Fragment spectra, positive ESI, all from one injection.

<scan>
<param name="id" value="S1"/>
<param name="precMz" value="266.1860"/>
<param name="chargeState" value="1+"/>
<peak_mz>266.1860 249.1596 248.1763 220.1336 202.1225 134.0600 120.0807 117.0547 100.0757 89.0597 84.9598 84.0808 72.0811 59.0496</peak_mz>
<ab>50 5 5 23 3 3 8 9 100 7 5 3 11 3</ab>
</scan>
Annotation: C14H24N3O2+; most likely C14H20N2O2 as [M+NH4]+. No structure assigned. Confidence 0.81. RT 1.9 min.
Assigned peaks: 72.0811 C4H10N+ (C10H14N2O2 lost); 100.0757 C5H10NO+ (C9H14N2O lost); 120.0807 C8H10N+ (C6H14N2O2 lost); 220.1336 C13H18NO2+ (CH6N2 lost); 248.1763 C14H22N3O+ (H2O lost); 249.1596 C14H21N2O2+ (NH3 lost); 266.1860 C14H24N3O2+ precursor

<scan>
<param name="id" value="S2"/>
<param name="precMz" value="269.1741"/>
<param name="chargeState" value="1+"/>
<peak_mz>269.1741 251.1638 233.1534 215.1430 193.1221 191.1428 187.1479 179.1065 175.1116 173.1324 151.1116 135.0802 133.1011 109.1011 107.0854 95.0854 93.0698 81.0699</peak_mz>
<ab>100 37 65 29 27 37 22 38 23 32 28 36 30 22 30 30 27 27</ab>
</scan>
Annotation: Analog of Verrucarol (CC1=CC2OC3CC(O)C(C)(C2(CO)CC1)C31CO1); mass difference +2.0157, +H2. Ion C15H25O4+, neutral C15H24O4. Treat the relationship as a lead only. RT 2.2 min.
Assigned peaks: 81.0699 C6H9+ (C9H16O4 lost); 93.0698 C7H9+ (C8H16O4 lost); 95.0854 C7H11+ (C8H14O4 lost); 107.0854 C8H11+ (C7H14O4 lost); 109.1011 C8H13+ (C7H12O4 lost); 135.0802 C9H11O+ (C6H14O3 lost); 173.1324 C13H17+ (C2H8O4 lost); 175.1116 C12H15O+ (C3H10O3 lost); 187.1479 C14H19+ (CH6O4 lost); 191.1428 C13H19O+ (C2H6O3 lost); 215.1430 C15H19O+ (3 H2O lost); 233.1534 C15H21O2+ (2 H2O lost); 251.1638 C15H23O3+ (H2O lost); 269.1741 C15H25O4+ precursor

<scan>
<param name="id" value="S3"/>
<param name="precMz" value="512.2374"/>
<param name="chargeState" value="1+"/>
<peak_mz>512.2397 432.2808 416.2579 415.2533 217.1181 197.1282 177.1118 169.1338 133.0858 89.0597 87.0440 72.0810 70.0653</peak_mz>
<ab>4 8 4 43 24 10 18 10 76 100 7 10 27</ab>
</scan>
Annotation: Composition C18H42NO13S+; not identified further. Class: Organic sulfuric acids and derivatives. Confidence 0.92. RT 2.4 min.
Assigned peaks: 87.0440 C4H7O2+; 89.0597 C4H9O2+; 177.1118 C8H17O4+; 415.2533 C18H39O10+ (H3NO3S lost); 512.2397 C18H42NO13S+ precursor

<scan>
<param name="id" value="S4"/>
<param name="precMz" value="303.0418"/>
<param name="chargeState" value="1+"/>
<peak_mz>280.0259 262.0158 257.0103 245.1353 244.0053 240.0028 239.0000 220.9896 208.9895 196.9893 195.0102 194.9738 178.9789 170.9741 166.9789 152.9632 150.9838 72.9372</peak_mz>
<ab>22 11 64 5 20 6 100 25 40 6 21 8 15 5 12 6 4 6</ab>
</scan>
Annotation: No annotation. RT 2.5 min.

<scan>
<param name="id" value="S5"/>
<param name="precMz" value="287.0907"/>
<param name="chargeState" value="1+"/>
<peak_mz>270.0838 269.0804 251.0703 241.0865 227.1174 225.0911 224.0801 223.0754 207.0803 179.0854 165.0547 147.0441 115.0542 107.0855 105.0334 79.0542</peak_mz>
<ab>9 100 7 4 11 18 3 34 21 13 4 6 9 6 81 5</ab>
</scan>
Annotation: C16H15O5+; most likely C16H14O5 as [M+H]+. No structure assigned. Confidence 0.83. RT 3.6 min.
Assigned peaks: 79.0542 C6H7+; 105.0334 C7H5O+ (C9H10O4 lost); 107.0855 C8H11+ (C8H4O5 lost); 115.0542 C9H7+ (C7H8O5 lost); 147.0441 C9H7O2+ (C7H8O3 lost); 179.0854 C14H11+ (C2H4O5 lost); 207.0803 C15H11O+ (CH4O4 lost); 223.0754 C15H11O2+ (CH2O2 + H2O lost); 225.0911 C15H13O2+ (CH2O3 lost); 251.0703 C16H11O3+ (2 H2O lost); 269.0804 C16H13O4+ (H2O lost)

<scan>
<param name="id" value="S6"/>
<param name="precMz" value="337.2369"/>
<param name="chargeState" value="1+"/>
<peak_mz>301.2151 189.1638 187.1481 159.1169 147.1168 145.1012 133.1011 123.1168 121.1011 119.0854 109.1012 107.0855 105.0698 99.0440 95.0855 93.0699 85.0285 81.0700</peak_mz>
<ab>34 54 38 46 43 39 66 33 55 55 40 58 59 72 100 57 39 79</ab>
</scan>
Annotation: Composition C20H33O4+; not identified further. Confidence 1.00. RT 4.2 min.
Assigned peaks: 81.0700 C6H9+; 85.0285 C4H5O2+; 93.0699 C7H9+; 95.0855 C7H11+; 99.0440 C5H7O2+; 105.0698 C8H9+; 107.0855 C8H11+; 109.1012 C8H13+; 119.0854 C9H11+; 121.1011 C9H13+; 123.1168 C9H15+; 145.1012 C11H13+ (C9H20O4 lost); 147.1168 C11H15+ (C9H18O4 lost); 159.1169 C12H15+ (C8H18O4 lost); 187.1481 C14H19+ (C6H14O4 lost); 189.1638 C14H21+ (C6H12O4 lost); 301.2151 C20H29O2+ (2 H2O lost)

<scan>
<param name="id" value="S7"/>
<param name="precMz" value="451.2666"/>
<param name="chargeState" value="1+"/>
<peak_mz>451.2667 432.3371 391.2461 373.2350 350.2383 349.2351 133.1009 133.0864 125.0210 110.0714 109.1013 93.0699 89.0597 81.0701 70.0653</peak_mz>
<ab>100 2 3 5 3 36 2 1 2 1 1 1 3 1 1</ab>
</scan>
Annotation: C23H40NaO7+; most likely C23H40O7 as [M+Na]+. No structure assigned. Confidence 0.91. RT 4.4 min.
Assigned peaks: 89.0597 C4H9O2+; 125.0210 C4H6NaO3+; 349.2351 C19H34NaO4+ (C4H6O3 lost); 373.2350 C21H34NaO4+ (C2H6O3 lost); 391.2461 C21H36NaO5+ (C2H4O2 lost); 451.2667 C23H40NaO7+ precursor

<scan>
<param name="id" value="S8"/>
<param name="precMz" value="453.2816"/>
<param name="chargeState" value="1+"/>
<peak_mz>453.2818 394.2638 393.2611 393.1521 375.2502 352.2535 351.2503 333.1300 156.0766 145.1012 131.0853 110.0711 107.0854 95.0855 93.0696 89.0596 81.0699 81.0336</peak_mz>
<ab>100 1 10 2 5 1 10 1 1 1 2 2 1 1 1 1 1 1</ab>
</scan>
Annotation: C23H42NaO7+; most likely C23H42O7 as [M+Na]+. No structure assigned. Confidence 0.98. RT 4.5 min.
Assigned peaks: 81.0336 C5H5O+; 81.0699 C6H9+; 89.0596 C4H9O2+; 93.0696 C7H9+; 95.0855 C7H11+; 107.0854 C8H11+; 131.0853 C10H11+; 145.1012 C11H13+; 351.2503 C19H36NaO4+ (C4H6O3 lost); 375.2502 C21H36NaO4+ (C2H6O3 lost); 393.2611 C21H38NaO5+ (C2H4O2 lost); 453.2818 C23H42NaO7+ precursor

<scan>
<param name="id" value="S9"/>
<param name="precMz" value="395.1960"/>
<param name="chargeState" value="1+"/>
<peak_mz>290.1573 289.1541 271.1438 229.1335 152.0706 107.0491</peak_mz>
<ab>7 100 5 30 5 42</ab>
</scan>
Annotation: C23H27N2O4+; most likely C23H26N2O4 as [M+H]+. No structure assigned. Confidence 0.98. RT 4.7 min.
Assigned peaks: 107.0491 C7H7O+; 152.0706 C8H10NO2+; 229.1335 C14H17N2O+ (C9H10O3 lost); 271.1438 C16H19N2O2+ (C7H8O2 lost); 289.1541 C16H21N2O3+ (C7H6O lost)

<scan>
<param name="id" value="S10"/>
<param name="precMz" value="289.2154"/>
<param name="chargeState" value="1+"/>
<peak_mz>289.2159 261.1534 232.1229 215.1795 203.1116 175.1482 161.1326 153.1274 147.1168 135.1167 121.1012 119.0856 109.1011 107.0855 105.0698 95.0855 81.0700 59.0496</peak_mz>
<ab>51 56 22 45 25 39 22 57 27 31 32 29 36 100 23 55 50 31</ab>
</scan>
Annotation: Composition C19H29O2+; not identified further. Confidence 1.00. RT 4.9 min.
Possible structures for C19H30O3 [M+H-H2O]+ (probability): 14% Oxandrolone, CC12COC(=O)CC1CCC1C2CCC2(C)C1CCC2(C)O; 86% not listed
Assigned peaks: 59.0496 C3H7O+; 81.0700 C6H9+; 95.0855 C7H11+ (C12H18O2 lost); 105.0698 C8H9+ (C11H20O2 lost); 107.0855 C8H11+ (C11H18O2 lost); 109.1011 C8H13+ (C11H16O2 lost); 119.0856 C9H11+ (C10H18O2 lost); 121.1012 C9H13+ (C10H16O2 lost); 135.1167 C10H15+ (C9H14O2 lost); 147.1168 C11H15+ (C8H14O2 lost); 153.1274 C10H17O+ (C9H12O lost); 161.1326 C12H17+ (C7H12O2 lost); 175.1482 C13H19+ (C6H10O2 lost); 215.1795 C16H23+ (C3H6O2 lost); 289.2159 C19H29O2+ precursor

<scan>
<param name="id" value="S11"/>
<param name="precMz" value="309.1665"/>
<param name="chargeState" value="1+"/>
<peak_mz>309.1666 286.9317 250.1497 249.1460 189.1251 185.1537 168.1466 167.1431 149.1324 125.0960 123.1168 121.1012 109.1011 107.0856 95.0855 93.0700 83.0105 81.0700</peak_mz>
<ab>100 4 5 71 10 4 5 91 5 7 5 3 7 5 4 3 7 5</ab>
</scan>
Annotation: C15H26NaO5+; most likely C15H26O5 as [M+Na]+. No structure assigned. Another ion of the same compound would help confirm this. Confidence 0.76. RT 5.0 min.
Assigned peaks: 81.0700 C6H9+; 83.0105 C2H4NaO2+; 95.0855 C7H11+; 107.0856 C8H11+; 109.1011 C8H13+; 123.1168 C9H15+ (C6H11NaO5 lost); 125.0960 C8H13O+ (C7H13NaO4 lost); 149.1324 C11H17+ (C4H9NaO5 lost); 167.1431 C11H19O+ (C4H7NaO4 lost); 185.1537 C11H21O2+ (C4H5NaO3 lost); 189.1251 C11H18NaO+ (C4H8O4 lost); 249.1460 C13H22NaO3+ (C2H4O2 lost); 309.1666 C15H26NaO5+ precursor

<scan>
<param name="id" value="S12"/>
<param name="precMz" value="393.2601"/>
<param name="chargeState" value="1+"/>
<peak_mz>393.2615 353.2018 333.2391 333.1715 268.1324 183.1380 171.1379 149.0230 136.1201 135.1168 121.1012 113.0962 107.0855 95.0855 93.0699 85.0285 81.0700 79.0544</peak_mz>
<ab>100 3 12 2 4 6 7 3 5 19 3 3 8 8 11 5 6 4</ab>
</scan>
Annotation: C21H38NaO5+; most likely C21H38O5 as [M+Na]+. No structure assigned. Confidence 0.95. RT 5.1 min.
Assigned peaks: 79.0544 C6H7+; 81.0700 C6H9+; 85.0285 C4H5O2+; 93.0699 C7H9+; 95.0855 C7H11+; 107.0855 C8H11+; 113.0962 C7H13O+; 121.1012 C9H13+; 135.1168 C10H15+; 171.1379 C10H19O2+; 183.1380 C11H19O2+; 333.2391 C19H34NaO3+ (C2H4O2 lost); 393.2615 C21H38NaO5+ precursor

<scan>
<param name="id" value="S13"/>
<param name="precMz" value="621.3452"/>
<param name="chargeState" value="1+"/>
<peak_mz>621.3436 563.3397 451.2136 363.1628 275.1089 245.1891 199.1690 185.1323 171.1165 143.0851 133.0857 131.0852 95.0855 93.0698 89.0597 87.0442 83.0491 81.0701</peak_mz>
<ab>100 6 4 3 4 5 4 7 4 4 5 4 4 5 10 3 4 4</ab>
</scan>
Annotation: C28H54NaO13+; most likely C28H54O13 as [M+Na]+. No structure assigned. Confidence 0.95. RT 5.3 min.
Possible structures for C28H54O13 [M+Na]+ (probability): 49% CCCCCCCC(=O)OCCOCCOCCOCCOCCOCCOCCOCCOCCOCC(=O)O; 7% CCCCC(CC)C(=O)OCCOCCOCCOCCOCCOCCOCCOCCOCCOCC(=O)O; 44% not listed
Assigned peaks: 81.0701 C6H9+; 83.0491 C5H7O+; 87.0442 C4H7O2+; 89.0597 C4H9O2+; 93.0698 C7H9+; 95.0855 C7H11+; 131.0852 C10H11+; 143.0851 C11H11+; 171.1165 C13H15+; 185.1323 C14H17+; 199.1690 C12H23O2+; 245.1891 C17H25O+; 275.1089 C10H20NaO7+; 363.1628 C14H28NaO9+; 451.2136 C18H36NaO11+ (C10H18O2 lost); 621.3436 C28H54NaO13+ precursor

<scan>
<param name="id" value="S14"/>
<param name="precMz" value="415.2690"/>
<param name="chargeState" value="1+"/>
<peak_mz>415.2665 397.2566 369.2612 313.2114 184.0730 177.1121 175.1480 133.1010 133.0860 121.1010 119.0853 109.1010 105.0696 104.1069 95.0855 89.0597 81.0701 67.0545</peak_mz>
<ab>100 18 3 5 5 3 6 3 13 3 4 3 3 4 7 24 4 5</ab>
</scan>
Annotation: Formula only (level 4): C22H38O7, [M+H]+. RT 6.2 min.
Assigned peaks: 67.0545 C5H7+; 81.0701 C6H9+; 89.0597 C4H9O2+; 95.0855 C7H11+; 105.0696 C8H9+; 109.1010 C8H13+; 119.0853 C9H11+; 121.1010 C9H13+; 175.1480 C13H19+; 177.1121 C8H17O4+; 184.0730 C9H12O4+•; 397.2566 C22H37O6+ (H2O lost); 415.2665 C22H39O7+ precursor

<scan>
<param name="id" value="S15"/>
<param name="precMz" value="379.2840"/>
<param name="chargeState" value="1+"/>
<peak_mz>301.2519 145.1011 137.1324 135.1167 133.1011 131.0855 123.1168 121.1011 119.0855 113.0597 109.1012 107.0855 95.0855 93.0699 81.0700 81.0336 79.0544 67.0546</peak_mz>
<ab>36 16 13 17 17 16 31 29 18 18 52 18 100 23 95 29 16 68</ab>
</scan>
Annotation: Composition C23H39O4+; not identified further. Confidence 0.99. RT 6.3 min.
Assigned peaks: 67.0546 C5H7+; 79.0544 C6H7+; 81.0336 C5H5O+; 81.0700 C6H9+; 93.0699 C7H9+; 95.0855 C7H11+; 107.0855 C8H11+; 109.1012 C8H13+; 113.0597 C6H9O2+; 119.0855 C9H11+; 121.1011 C9H13+; 123.1168 C9H15+; 131.0855 C10H11+; 135.1167 C10H15+; 137.1324 C10H17+; 145.1011 C11H13+; 301.2519 C21H33O+ (C2H6O3 lost)

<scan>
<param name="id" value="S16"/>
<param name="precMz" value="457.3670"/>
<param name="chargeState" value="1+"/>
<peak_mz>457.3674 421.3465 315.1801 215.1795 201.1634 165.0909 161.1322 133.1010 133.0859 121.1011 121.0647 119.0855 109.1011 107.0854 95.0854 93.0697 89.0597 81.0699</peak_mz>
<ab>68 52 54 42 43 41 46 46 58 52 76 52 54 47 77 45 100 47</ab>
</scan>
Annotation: C30H49O3+; most likely C30H48O3 as [M+H]+. No structure assigned. Class: Prenol lipids. Confidence 0.91. RT 6.9 min.
Assigned peaks: 81.0699 C6H9+; 93.0697 C7H9+; 95.0854 C7H11+; 107.0854 C8H11+; 109.1011 C8H13+; 119.0855 C9H11+; 121.0647 C8H9O+; 121.1011 C9H13+; 161.1322 C12H17+; 165.0909 C10H13O2+; 201.1634 C15H21+; 215.1795 C16H23+; 421.3465 C30H45O+ (2 H2O lost); 457.3674 C30H49O3+ precursor

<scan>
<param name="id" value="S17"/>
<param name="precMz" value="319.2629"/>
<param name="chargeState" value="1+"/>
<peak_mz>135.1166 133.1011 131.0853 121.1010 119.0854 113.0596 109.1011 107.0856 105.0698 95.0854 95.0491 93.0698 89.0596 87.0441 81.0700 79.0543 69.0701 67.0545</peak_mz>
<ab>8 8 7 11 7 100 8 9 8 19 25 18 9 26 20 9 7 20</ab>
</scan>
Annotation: Composition C21H35O2+; not identified further. Confidence 1.00. RT 6.9 min.
Assigned peaks: 67.0545 C5H7+; 69.0701 C5H9+; 79.0543 C6H7+; 81.0700 C6H9+; 87.0441 C4H7O2+; 93.0698 C7H9+; 95.0491 C6H7O+; 95.0854 C7H11+; 105.0698 C8H9+; 107.0856 C8H11+; 109.1011 C8H13+; 113.0596 C6H9O2+; 119.0854 C9H11+; 121.1010 C9H13+ (C12H22O2 lost); 131.0853 C10H11+ (C11H24O2 lost); 135.1166 C10H15+ (C11H20O2 lost)

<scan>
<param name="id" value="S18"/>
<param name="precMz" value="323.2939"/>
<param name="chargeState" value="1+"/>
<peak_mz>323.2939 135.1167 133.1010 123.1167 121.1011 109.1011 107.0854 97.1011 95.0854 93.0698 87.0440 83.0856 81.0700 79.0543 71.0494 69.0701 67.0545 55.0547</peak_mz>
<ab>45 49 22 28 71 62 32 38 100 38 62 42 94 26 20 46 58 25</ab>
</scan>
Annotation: Composition C21H39O2+; not identified further. Class: Fatty Acyls. Confidence 1.00. RT 7.0 min.
Assigned peaks: 55.0547 C4H7+; 67.0545 C5H7+; 69.0701 C5H9+; 71.0494 C4H7O+; 79.0543 C6H7+; 81.0700 C6H9+; 83.0856 C6H11+; 87.0440 C4H7O2+; 93.0698 C7H9+; 95.0854 C7H11+; 97.1011 C7H13+; 107.0854 C8H11+; 109.1011 C8H13+; 121.1011 C9H13+; 123.1167 C9H15+; 135.1167 C10H15+ (C11H24O2 lost); 323.2939 C21H39O2+ precursor

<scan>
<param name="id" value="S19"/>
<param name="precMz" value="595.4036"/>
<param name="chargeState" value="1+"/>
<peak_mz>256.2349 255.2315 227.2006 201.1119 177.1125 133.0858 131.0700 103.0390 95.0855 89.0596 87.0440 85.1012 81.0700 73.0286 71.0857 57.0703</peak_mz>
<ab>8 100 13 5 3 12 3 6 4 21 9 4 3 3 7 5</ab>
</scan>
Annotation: Composition C30H59O11+; not identified further. Another ion of the same compound would help confirm this. Confidence 0.97. RT 7.3 min.
Assigned peaks: 57.0703 C4H9+; 71.0857 C5H11+; 85.1012 C6H13+; 87.0440 C4H7O2+; 89.0596 C4H9O2+; 103.0390 C4H7O3+; 201.1119 C10H17O4+; 227.2006 C14H27O2+; 255.2315 C16H31O2+

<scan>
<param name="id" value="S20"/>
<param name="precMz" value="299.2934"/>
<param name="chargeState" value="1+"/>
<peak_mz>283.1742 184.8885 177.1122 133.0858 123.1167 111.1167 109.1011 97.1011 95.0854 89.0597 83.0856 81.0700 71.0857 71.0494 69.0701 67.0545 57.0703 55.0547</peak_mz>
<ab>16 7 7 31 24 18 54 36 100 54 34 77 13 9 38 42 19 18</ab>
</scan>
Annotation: C19H39O2+; most likely C19H38O2 as [M+H]+. No structure assigned. Confidence 0.78. RT 7.3 min.
Assigned peaks: 55.0547 C4H7+; 57.0703 C4H9+; 67.0545 C5H7+; 69.0701 C5H9+; 71.0494 C4H7O+; 71.0857 C5H11+; 81.0700 C6H9+; 83.0856 C6H11+; 95.0854 C7H11+; 97.1011 C7H13+; 109.1011 C8H13+ (C11H26O2 lost); 111.1167 C8H15+ (C11H24O2 lost); 123.1167 C9H15+ (C10H24O2 lost)

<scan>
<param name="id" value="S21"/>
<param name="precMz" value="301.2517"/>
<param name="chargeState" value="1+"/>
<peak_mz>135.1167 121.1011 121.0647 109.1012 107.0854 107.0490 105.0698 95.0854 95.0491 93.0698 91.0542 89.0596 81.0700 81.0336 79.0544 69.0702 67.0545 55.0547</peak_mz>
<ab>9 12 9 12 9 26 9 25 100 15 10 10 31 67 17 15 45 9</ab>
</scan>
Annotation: Composition C21H33O+; not identified further. Confidence 0.99. RT 7.5 min.
Possible structures (probability): 44% 2-[(1E,8Z,11Z)-heptadeca-1,8,11-trienyl]furan, CCCCCC=CCC=CCCCCCC=Cc1ccco1 as [M+H]+; 9% 1,4-Epoxy-16-hydroxyheneicos-1,3,12,14-tetraene, CCCCCC(O)C=CC=CCCCCCCCc1ccco1 as [M+H-H2O]+; 47% not listed
Assigned peaks: 55.0547 C4H7+; 67.0545 C5H7+; 69.0702 C5H9+; 79.0544 C6H7+; 81.0336 C5H5O+; 81.0700 C6H9+; 91.0542 C7H7+; 93.0698 C7H9+; 95.0491 C6H7O+; 95.0854 C7H11+; 105.0698 C8H9+ (C13H24O lost); 107.0490 C7H7O+ (C14H26 lost); 107.0854 C8H11+ (C13H22O lost); 109.1012 C8H13+ (C13H20O lost); 121.0647 C8H9O+ (C13H24 lost); 121.1011 C9H13+ (C12H20O lost); 135.1167 C10H15+ (C11H18O lost)

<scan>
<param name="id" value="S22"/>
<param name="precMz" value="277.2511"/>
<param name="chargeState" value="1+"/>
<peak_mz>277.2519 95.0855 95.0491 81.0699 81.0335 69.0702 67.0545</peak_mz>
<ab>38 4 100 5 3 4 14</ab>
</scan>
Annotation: Composition C19H33O+; not identified further. Confidence 1.00. RT 7.8 min.
Possible structures (probability): 8% 1-(furan-2-yl)pentadecan-1-ol, CCCCCCCCCCCCCCC(O)c1ccco1 as [M+H-H2O]+; 6% 2-[(E)-pentadec-1-enyl]furan, CCCCCCCCCCCCCC=Cc1ccco1 as [M+H]+; 86% not listed
Assigned peaks: 67.0545 C5H7+; 81.0699 C6H9+ (C13H24O lost); 95.0491 C6H7O+ (C13H26 lost); 277.2519 C19H33O+ precursor

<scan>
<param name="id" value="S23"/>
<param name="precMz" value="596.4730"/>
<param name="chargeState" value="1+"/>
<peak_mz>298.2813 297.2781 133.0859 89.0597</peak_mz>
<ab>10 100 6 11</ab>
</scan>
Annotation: C31H66NO9+; most likely C31H62O9 as [M+NH4]+. No structure assigned. Class: Fatty Acyls. Confidence 0.91. RT 8.2 min.
Possible structures for C31H62O9 [M+NH4]+ (probability): 20% CCCCCCCCCCCCCCCCC(=O)OCCOCCOCCOCCOCCOCCOCCO (in silico); 80% not listed
Assigned peaks: 297.2781 C19H37O2+

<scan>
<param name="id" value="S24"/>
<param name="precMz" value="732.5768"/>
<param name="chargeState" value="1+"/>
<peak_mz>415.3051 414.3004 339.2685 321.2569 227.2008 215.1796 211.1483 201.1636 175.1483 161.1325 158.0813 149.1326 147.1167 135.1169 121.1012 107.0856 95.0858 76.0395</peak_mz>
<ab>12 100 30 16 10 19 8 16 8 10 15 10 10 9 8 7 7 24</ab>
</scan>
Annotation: C44H78NO7+; most likely C44H77NO7 as [M+H]+. No structure assigned. Confidence 0.91. RT 8.8 min.
Possible structures for C44H77NO7 [M+H]+ (probability): 22% CCCCCCC(O)CCCCCCCCCCC(=O)OC1CCC2(C)C(CCC3C2CC(O)C2(C)C(C(C)CCC(=O)NCC(=O)O)CCC32)C1 (in silico); 78% not listed
Assigned peaks: 76.0395 C2H6NO2+; 95.0858 C7H11+; 107.0856 C8H11+; 121.1012 C9H13+; 135.1169 C10H15+; 147.1167 C11H15+; 149.1326 C11H17+; 158.0813 C7H12NO3+; 161.1325 C12H17+; 175.1483 C13H19+; 201.1636 C15H21+; 211.1483 C16H19+; 215.1796 C16H23+; 227.2008 C14H27O2+; 321.2569 C24H33+; 339.2685 C24H35O+; 414.3004 C26H40NO3+

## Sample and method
Source: Homo sapiens
Mass spectrometer: Q Exactive
Study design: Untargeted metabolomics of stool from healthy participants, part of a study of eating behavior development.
Sample: extract: ethanol-water (9:1); clinical group: healthy; material: stool; method: C18 RP-UHPLC, Q Exactive, positive mode
Study: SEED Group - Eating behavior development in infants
Tags: Metabolomics
